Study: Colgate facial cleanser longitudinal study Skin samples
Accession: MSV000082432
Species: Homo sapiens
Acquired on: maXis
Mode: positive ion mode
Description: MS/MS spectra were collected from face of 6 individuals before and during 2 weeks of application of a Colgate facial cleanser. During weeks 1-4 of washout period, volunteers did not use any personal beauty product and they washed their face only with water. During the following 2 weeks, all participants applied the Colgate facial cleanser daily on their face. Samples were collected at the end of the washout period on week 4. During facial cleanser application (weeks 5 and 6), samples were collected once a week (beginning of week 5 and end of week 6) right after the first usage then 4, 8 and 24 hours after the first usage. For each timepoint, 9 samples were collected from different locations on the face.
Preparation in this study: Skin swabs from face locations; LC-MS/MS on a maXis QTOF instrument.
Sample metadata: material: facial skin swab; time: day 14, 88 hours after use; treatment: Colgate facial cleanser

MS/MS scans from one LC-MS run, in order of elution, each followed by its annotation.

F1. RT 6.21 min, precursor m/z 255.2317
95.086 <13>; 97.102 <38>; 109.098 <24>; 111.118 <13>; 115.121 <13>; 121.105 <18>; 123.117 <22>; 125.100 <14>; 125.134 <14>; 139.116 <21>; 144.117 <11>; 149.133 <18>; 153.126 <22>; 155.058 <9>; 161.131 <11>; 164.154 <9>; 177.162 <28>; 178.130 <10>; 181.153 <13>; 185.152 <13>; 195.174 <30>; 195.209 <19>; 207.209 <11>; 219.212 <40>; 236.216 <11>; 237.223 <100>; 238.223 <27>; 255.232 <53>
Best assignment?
Ion formula C16H31O2+; adduct and structure open.
Peak assignments: 95.086: C7H11+; 97.102: C7H13+; 123.117: C9H15+; 153.126: C10H17O+; 177.162: C13H21+ (C3H10O2 lost); 185.152: C11H21O2+ (C5H10 lost); 195.174: C13H23O+ (C3H8O lost); 195.209: C14H27+ (C2H4O2 lost); 207.209: C15H27+ (CH4O2 lost); 237.223: C16H29O+ (H2O lost); 255.232: C16H31O2+ (precursor)

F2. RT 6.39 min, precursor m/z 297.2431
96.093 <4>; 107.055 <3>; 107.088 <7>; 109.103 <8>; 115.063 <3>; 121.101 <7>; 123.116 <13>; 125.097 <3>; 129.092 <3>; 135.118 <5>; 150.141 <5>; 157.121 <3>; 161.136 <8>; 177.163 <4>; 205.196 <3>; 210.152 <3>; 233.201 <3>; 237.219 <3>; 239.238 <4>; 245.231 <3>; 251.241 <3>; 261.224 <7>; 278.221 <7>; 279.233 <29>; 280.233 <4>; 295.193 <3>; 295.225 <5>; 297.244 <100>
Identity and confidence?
Ion formula C18H33O3+; adduct and structure open.
Peak assignments: 121.101: C9H13+; 123.116: C9H15+; 129.092: C7H13O2+; 135.118: C10H15+; 157.121: C9H17O2+; 177.163: C13H21+; 205.196: C15H25+ (C3H8O3 lost); 237.219: C16H29O+ (C2H4O2 lost); 239.238: C16H31O+ (C2H2O2 lost); 279.233: C18H31O2+ (H2O lost); 297.244: C18H33O3+ (precursor)

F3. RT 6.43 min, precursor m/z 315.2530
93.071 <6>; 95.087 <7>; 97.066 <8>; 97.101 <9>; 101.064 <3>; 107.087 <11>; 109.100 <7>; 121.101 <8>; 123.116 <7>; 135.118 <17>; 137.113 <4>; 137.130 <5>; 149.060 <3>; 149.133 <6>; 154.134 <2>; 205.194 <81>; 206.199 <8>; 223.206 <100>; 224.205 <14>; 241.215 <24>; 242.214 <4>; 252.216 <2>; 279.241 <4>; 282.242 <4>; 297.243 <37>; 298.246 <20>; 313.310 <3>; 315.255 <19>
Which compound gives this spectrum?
Ion formula C18H35O4+; adduct and structure open.
Peak assignments: 93.071: C7H9+; 95.087: C7H11+; 97.066: C6H9O+; 97.101: C7H13+; 109.100: C8H13+; 121.101: C9H13+; 123.116: C9H15+; 135.118: C10H15+; 149.133: C11H17+; 205.194: C15H25+; 223.206: C15H27O+ (C3H8O3 lost); 241.215: C15H29O2+ (C3H6O2 lost); 297.243: C18H33O3+ (H2O lost); 315.255: C18H35O4+ (precursor)

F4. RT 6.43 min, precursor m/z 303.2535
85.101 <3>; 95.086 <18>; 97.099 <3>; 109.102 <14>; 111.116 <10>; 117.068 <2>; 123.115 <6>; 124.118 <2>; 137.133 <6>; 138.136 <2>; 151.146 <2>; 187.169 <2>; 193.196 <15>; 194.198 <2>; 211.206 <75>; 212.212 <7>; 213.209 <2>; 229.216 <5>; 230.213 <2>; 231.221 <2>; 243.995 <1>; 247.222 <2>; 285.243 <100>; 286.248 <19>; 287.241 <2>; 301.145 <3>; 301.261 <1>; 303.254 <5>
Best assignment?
MG 14:0, C17H34O4, [M+H]+ (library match).
Peak assignments: 85.101: C6H13+; 95.086: C7H11+; 109.102: C8H13+; 111.116: C8H15+; 137.133: C10H17+; 193.196: C14H25+; 211.206: C14H27O+ (C3H8O3 lost); 229.216: C14H29O2+ (C3H6O2 lost); 285.243: C17H33O3+ (H2O lost); 303.254: C17H35O4+ (precursor)

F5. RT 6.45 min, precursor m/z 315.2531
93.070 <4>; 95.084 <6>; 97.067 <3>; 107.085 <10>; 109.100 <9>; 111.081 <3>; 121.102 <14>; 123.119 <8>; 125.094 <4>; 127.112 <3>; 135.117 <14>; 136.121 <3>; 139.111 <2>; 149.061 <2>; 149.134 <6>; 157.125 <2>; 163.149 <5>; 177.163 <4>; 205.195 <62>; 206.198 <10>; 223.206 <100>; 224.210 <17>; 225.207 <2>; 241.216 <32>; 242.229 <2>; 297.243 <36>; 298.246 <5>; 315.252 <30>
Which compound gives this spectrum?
Ion formula C18H35O4+; adduct and structure open. Class: Glycerolipids.
Peak assignments: 95.084: C7H11+; 107.085: C8H11+; 109.100: C8H13+; 121.102: C9H13+; 135.117: C10H15+; 163.149: C12H19+; 205.195: C15H25+; 223.206: C15H27O+ (C3H8O3 lost); 241.216: C15H29O2+ (C3H6O2 lost); 297.243: C18H33O3+ (H2O lost); 315.252: C18H35O4+ (precursor)

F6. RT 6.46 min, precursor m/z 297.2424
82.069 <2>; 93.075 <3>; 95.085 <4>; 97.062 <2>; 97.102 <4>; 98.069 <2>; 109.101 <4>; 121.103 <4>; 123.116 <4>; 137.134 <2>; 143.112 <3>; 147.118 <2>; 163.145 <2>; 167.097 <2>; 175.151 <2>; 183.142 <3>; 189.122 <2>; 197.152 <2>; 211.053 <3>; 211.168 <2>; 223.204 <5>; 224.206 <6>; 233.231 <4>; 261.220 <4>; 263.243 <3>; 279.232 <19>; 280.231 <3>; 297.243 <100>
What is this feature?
Ion formula C18H33O3+; adduct and structure open.
Peak assignments: 95.085: C7H11+; 97.102: C7H13+; 109.101: C8H13+; 123.116: C9H15+; 197.152: C12H21O2+; 211.168: C13H23O2+ (C5H10O lost); 223.204: C15H27O+ (C3H6O2 lost); 261.220: C18H29O+ (2 H2O lost); 279.232: C18H31O2+ (H2O lost); 297.243: C18H33O3+ (precursor)

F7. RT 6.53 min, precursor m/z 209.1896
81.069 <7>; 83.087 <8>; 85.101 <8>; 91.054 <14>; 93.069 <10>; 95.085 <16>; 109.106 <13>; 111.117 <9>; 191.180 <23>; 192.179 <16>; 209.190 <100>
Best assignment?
Ion formula C14H25O+; adduct and structure open.
Peak assignments: 81.069: C6H9+; 85.101: C6H13+; 91.054: C7H7+; 93.069: C7H9+; 95.085: C7H11+; 111.117: C8H15+ (C6H10O lost); 191.180: C14H23+ (H2O lost); 209.190: C14H25O+ (precursor)
Chance of each structure for C14H24O [M+H]+: tetradeca-2,13-dienal, C=CCCCCCCCCCC=CC=O, p=0.15; none of these, p=0.85

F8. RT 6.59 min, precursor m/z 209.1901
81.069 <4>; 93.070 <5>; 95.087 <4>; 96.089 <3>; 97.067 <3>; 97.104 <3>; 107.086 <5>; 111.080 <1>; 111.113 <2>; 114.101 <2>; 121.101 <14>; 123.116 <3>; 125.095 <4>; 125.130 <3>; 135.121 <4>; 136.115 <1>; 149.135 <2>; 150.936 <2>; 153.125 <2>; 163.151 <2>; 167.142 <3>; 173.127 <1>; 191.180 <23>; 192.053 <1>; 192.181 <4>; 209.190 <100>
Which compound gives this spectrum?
Ion formula C14H25O+; adduct and structure open.
Peak assignments: 81.069: C6H9+; 93.070: C7H9+; 107.086: C8H11+; 111.080: C7H11O+ (C7H14 lost); 121.101: C9H13+ (C5H12O lost); 123.116: C9H15+ (C5H10O lost); 125.095: C8H13O+ (C6H12 lost); 167.142: C11H19O+ (C3H6 lost); 191.180: C14H23+ (H2O lost); 209.190: C14H25O+ (precursor)

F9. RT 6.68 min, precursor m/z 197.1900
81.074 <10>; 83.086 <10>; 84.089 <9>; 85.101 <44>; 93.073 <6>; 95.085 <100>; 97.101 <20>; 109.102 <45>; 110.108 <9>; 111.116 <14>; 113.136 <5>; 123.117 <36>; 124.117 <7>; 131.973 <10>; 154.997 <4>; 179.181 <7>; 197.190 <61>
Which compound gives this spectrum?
Ion formula C13H25O+; adduct and structure open.
Peak assignments: 83.086: C6H11+; 85.101: C6H13+; 95.085: C7H11+; 97.101: C7H13+; 109.102: C8H13+ (C5H12O lost); 111.116: C8H15+ (C5H10O lost); 123.117: C9H15+ (C4H10O lost); 197.190: C13H25O+ (precursor)

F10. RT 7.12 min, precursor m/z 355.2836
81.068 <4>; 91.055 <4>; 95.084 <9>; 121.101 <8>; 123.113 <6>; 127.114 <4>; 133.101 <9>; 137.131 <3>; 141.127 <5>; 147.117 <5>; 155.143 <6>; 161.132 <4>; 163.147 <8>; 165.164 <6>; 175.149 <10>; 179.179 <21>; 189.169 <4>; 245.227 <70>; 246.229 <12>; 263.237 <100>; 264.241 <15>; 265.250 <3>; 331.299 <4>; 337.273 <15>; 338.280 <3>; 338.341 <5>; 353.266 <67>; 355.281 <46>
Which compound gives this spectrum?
Ion formula C21H39O4+; adduct and structure open.
Peak assignments: 81.068: C6H9+; 91.055: C7H7+; 121.101: C9H13+; 133.101: C10H13+; 141.127: C9H17O+; 147.117: C11H15+; 155.143: C10H19O+; 161.132: C12H17+; 163.147: C12H19+; 165.164: C12H21+; 175.149: C13H19+; 179.179: C13H23+; 245.227: C18H29+; 263.237: C18H31O+ (C3H8O3 lost); 337.273: C21H37O3+ (H2O lost); 355.281: C21H39O4+ (precursor)

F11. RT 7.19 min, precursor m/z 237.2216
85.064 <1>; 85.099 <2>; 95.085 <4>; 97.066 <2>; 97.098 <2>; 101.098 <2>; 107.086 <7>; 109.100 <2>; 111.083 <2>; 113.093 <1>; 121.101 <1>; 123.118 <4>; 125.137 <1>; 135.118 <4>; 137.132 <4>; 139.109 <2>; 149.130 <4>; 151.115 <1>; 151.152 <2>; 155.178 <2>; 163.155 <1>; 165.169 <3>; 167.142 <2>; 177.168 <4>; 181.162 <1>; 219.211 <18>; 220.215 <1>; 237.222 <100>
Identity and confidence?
Ion formula C16H29O+; adduct and structure open. Possibly formed in the source.
Peak assignments: 85.064: C5H9O+; 95.085: C7H11+; 97.066: C6H9O+; 107.086: C8H11+; 109.100: C8H13+; 121.101: C9H13+; 123.118: C9H15+; 137.132: C10H17+; 155.178: C11H23+ (C5H6O lost); 167.142: C11H19O+ (C5H10 lost); 219.211: C16H27+ (H2O lost); 237.222: C16H29O+ (precursor)

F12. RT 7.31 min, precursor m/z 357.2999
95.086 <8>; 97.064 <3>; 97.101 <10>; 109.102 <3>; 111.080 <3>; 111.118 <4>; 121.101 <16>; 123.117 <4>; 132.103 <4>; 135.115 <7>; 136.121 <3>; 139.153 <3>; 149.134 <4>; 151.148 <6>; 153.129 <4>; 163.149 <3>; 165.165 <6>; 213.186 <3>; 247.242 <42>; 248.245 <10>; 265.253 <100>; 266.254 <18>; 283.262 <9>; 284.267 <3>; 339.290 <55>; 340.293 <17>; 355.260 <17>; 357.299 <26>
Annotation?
[M+H]+ of C21H40O4. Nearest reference: MG 18:1; the fit is partial.
Peak assignments: 95.086: C7H11+; 97.064: C6H9O+; 97.101: C7H13+; 111.080: C7H11O+; 121.101: C9H13+; 123.117: C9H15+; 135.115: C10H15+; 151.148: C11H19+; 213.186: C13H25O2+; 247.242: C18H31+; 265.253: C18H33O+ (C3H8O3 lost); 283.262: C18H35O2+ (C3H6O2 lost); 339.290: C21H39O3+ (H2O lost); 357.299: C21H41O4+ (precursor)

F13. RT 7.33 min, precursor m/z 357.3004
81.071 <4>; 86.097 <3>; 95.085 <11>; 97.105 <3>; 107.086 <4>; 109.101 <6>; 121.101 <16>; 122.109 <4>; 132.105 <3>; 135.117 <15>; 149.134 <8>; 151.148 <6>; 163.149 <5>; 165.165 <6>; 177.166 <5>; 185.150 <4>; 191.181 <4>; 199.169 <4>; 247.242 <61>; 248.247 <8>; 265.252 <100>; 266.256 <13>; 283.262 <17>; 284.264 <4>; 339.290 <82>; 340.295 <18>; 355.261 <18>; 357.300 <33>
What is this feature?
Level 3: C21H40O4 | [M+H]+ | MG 18:1 or isomer.
Peak assignments: 95.085: C7H11+; 107.086: C8H11+; 109.101: C8H13+; 121.101: C9H13+; 135.117: C10H15+; 151.148: C11H19+; 163.149: C12H19+; 247.242: C18H31+; 265.252: C18H33O+ (C3H8O3 lost); 283.262: C18H35O2+ (C3H6O2 lost); 339.290: C21H39O3+ (H2O lost); 357.300: C21H41O4+ (precursor)

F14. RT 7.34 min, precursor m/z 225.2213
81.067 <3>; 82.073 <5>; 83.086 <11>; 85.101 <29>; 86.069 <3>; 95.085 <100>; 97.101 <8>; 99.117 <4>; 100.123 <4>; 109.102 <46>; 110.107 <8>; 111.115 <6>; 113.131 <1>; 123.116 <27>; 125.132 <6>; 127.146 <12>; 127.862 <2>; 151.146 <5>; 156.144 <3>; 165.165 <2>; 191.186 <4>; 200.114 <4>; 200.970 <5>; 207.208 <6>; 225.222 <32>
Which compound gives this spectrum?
Ion formula C15H29O+; adduct and structure open.
Peak assignments: 83.086: C6H11+; 85.101: C6H13+; 95.085: C7H11+; 97.101: C7H13+; 99.117: C7H15+; 109.102: C8H13+; 123.116: C9H15+; 125.132: C9H17+; 225.222: C15H29O+ (precursor)

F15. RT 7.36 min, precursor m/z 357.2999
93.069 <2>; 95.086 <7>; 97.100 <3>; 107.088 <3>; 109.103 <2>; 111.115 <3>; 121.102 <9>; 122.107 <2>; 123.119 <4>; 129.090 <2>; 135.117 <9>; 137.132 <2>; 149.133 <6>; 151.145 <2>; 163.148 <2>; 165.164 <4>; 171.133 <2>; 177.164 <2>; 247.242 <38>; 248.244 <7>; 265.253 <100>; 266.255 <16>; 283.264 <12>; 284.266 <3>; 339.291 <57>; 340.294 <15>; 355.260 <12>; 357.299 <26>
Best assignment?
Tentative: MG 18:1 (C21H40O4, [M+H]+).
Peak assignments: 93.069: C7H9+; 95.086: C7H11+; 97.100: C7H13+; 111.115: C8H15+; 121.102: C9H13+; 129.090: C7H13O2+; 135.117: C10H15+; 137.132: C10H17+; 149.133: C11H17+; 163.148: C12H19+; 165.164: C12H21+; 177.164: C13H21+; 247.242: C18H31+; 265.253: C18H33O+ (C3H8O3 lost); 283.264: C18H35O2+ (C3H6O2 lost); 339.291: C21H39O3+ (H2O lost); 357.299: C21H41O4+ (precursor)

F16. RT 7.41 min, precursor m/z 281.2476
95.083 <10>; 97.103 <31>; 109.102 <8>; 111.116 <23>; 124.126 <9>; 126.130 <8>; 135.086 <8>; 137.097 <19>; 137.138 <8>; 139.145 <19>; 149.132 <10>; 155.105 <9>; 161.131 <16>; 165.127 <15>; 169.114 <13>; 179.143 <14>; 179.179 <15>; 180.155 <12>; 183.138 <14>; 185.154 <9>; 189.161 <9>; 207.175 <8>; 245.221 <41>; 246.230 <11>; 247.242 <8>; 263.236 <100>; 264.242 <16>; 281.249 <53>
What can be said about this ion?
Ion formula C18H33O2+; adduct and structure open.
Peak assignments: 109.102: C8H13+; 111.116: C8H15+; 149.132: C11H17+; 165.127: C11H17O+; 179.143: C12H19O+; 179.179: C13H23+; 183.138: C11H19O2+ (C7H14 lost); 185.154: C11H21O2+ (C7H12 lost); 207.175: C14H23O+ (C4H10O lost); 263.236: C18H31O+ (H2O lost); 281.249: C18H33O2+ (precursor)

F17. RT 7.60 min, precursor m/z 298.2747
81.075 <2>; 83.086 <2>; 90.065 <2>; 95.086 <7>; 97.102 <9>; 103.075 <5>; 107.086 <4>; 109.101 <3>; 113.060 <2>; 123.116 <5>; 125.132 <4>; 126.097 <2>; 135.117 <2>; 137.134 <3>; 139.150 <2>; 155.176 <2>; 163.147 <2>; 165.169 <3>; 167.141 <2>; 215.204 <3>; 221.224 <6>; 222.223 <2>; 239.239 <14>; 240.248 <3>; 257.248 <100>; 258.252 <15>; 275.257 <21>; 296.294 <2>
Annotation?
Ion formula C18H36NO2+; adduct and structure open.
Peak assignments: 95.086: C7H11+; 97.102: C7H13+; 103.075: C5H11O2+; 123.116: C9H15+; 125.132: C9H17+; 257.248: C16H33O2+ (C2H3N lost)

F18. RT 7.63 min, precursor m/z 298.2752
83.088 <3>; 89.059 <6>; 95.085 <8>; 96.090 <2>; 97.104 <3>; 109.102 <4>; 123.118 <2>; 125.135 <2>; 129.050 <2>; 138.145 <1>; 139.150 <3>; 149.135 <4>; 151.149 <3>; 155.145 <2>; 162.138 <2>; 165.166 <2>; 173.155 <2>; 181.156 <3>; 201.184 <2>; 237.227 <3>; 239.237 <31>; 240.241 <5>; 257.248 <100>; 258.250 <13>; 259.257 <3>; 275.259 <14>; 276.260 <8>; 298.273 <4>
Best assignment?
Ion formula C18H36NO2+; adduct and structure open.
Peak assignments: 95.085: C7H11+; 109.102: C8H13+; 239.237: C16H31O+ (C2H5NO lost); 257.248: C16H33O2+ (C2H3N lost); 298.273: C18H36NO2+ (precursor)

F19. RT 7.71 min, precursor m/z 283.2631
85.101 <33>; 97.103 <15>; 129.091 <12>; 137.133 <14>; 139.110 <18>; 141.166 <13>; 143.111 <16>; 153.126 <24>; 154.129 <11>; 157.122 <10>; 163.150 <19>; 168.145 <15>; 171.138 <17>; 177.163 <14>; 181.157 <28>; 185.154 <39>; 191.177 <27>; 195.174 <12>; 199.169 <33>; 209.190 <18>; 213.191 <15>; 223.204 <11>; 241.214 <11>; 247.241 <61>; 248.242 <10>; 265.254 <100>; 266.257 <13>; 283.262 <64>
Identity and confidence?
Ion formula C18H35O2+; adduct and structure open.
Peak assignments: 85.101: C6H13+; 129.091: C7H13O2+; 137.133: C10H17+; 139.110: C9H15O+; 153.126: C10H17O+; 157.122: C9H17O2+; 171.138: C10H19O2+; 181.157: C12H21O+; 185.154: C11H21O2+ (C7H14 lost); 195.174: C13H23O+ (C5H12O lost); 199.169: C12H23O2+ (C6H12 lost); 209.190: C14H25O+ (C4H10O lost); 223.204: C15H27O+ (C3H8O lost); 241.214: C15H29O2+ (C3H6 lost); 247.241: C18H31+ (2 H2O lost); 265.254: C18H33O+ (H2O lost); 283.262: C18H35O2+ (precursor)

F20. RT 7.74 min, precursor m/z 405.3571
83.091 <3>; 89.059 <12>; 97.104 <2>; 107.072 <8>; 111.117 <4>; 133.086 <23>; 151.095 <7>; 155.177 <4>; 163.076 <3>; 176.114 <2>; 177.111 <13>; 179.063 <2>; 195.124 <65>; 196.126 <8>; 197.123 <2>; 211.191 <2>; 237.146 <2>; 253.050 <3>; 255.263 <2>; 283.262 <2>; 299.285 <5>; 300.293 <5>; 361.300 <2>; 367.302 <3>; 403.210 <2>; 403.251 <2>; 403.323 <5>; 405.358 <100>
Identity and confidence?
Ion formula C23H49O5+; adduct and structure open. Class: Organooxygen compounds. Possibly formed in the source.
Peak assignments: 111.117: C8H15+; 151.095: C6H15O4+; 195.124: C8H19O5+; 405.358: C23H49O5+ (precursor)

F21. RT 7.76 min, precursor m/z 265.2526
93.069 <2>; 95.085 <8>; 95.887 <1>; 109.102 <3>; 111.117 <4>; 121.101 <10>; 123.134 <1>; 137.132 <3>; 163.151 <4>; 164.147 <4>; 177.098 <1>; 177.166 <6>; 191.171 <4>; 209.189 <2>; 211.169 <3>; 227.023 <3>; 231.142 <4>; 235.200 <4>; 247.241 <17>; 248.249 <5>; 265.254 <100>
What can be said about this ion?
Ion formula C18H33O+; adduct and structure open.
Peak assignments: 93.069: C7H9+; 95.085: C7H11+; 111.117: C8H15+; 121.101: C9H13+; 137.132: C10H17+; 209.189: C14H25O+ (C4H8 lost); 247.241: C18H31+ (H2O lost); 265.254: C18H33O+ (precursor)

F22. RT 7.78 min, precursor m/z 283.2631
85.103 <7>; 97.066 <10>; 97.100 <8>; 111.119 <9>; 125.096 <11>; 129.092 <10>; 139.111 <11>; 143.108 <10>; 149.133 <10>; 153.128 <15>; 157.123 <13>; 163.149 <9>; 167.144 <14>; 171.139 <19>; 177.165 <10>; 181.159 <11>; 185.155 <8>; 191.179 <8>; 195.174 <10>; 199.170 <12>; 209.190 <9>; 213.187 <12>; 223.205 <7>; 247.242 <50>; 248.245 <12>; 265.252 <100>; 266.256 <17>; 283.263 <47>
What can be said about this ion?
Ion formula C18H35O2+; adduct and structure open.
Peak assignments: 125.096: C8H13O+; 139.111: C9H15O+; 143.108: C8H15O2+; 149.133: C11H17+; 153.128: C10H17O+; 157.123: C9H17O2+; 171.139: C10H19O2+; 181.159: C12H21O+; 185.155: C11H21O2+ (C7H14 lost); 195.174: C13H23O+ (C5H12O lost); 199.170: C12H23O2+ (C6H12 lost); 209.190: C14H25O+ (C4H10O lost); 223.205: C15H27O+ (C3H8O lost); 247.242: C18H31+ (2 H2O lost); 265.252: C18H33O+ (H2O lost); 283.263: C18H35O2+ (precursor)
